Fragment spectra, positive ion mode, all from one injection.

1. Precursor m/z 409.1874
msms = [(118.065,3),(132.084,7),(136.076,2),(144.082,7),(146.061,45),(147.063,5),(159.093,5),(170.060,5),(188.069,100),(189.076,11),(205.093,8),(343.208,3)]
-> Fragment formulas: 188.069 C11H10NO2+, 146.061 C9H8NO+. Composition C22H25N4O4+; not identified further. Likely class: Indoles and derivatives. Retention 139 s.
Structure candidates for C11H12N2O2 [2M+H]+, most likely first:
0.30 Tryptophan, NC(Cc1c[nH]c2ccccc12)C(=O)O
0.70 other

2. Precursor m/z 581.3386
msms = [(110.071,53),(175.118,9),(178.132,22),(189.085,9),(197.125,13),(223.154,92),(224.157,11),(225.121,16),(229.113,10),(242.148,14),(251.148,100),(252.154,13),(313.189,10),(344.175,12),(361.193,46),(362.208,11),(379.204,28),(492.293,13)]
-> Assigned ions: 492.293 C23H38N7O5+, 242.148 C11H20N3O3+, 175.118 C6H15N4O2+, 110.071 C5H8N3+. Ion C26H45N8O7+, likely [M+H]+ of C26H44N8O7; structure open. Retention 195 s.

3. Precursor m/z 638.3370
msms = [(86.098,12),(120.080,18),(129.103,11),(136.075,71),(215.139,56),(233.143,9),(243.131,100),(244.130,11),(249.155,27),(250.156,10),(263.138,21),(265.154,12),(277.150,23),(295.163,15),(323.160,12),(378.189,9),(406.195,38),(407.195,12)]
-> Fragment formulas: 215.139 C10H19N2O3+, 136.075 C8H10NO+. Ion C30H48N5O10+, likely [M+H]+ of C30H47N5O10; structure open. Retention 214 s.

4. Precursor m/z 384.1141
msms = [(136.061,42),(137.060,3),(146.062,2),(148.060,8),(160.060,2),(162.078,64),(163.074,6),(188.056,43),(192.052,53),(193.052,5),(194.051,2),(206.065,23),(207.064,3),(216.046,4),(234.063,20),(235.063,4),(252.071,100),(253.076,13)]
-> Fragment formulas: 234.063 C9H8N5O3+, 192.052 C7H6N5O2+, 162.078 C7H8N5+. [M+H]+, C14H17N5O8, O=C(O)CC(Nc1ncnc2c1ncn2C1OC(CO)C(O)C1O)C(=O)O, S-N6-succinyladenosine [level 2]. Class: Nucleosides, nucleotides, and analogues / Purine nucleosides. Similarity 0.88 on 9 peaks. Retention 140 s.

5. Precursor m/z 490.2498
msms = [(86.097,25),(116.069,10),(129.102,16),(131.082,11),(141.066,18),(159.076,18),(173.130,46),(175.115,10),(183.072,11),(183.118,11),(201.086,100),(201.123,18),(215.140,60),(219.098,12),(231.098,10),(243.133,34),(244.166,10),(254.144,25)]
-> Peaks explained: 243.133 C11H19N2O4+, 215.140 C10H19N2O3+, 201.086 C8H13N2O4+, 86.097 C5H12N+. Ion C20H36N5O9+, likely [M+H]+ of C20H35N5O9; structure open. Retention 166 s.
Structure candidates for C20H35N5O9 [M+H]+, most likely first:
0.11 CC(C)CC(NC(=O)C(CO)NC(=O)C(C)N)C(=O)NC(CCC(=O)O)C(=O)NC(C)C(=O)O (in silico)
0.03 CCC(C)C(NC(=O)C(N)CO)C(=O)NC(CCC(=O)O)C(=O)NC(C)C(=O)NC(C)C(=O)O (in silico)
0.86 other

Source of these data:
Organism or sample type: Mus musculus
Mass spectrometer: maXis
Preparation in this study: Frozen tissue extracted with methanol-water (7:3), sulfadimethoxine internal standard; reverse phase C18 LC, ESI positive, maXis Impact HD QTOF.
Sample metadata: method: C18 reverse phase, ESI positive, maXis Impact HD; material: ileum; health: healthy; treatment: gavage of Tyrosocholic acid; extract: methanol-water (7:3); background: antibiotic treated (ampicillin, vancomycin, neomycin, metronidazole)
Study: Antibiotic Mice All Tissue
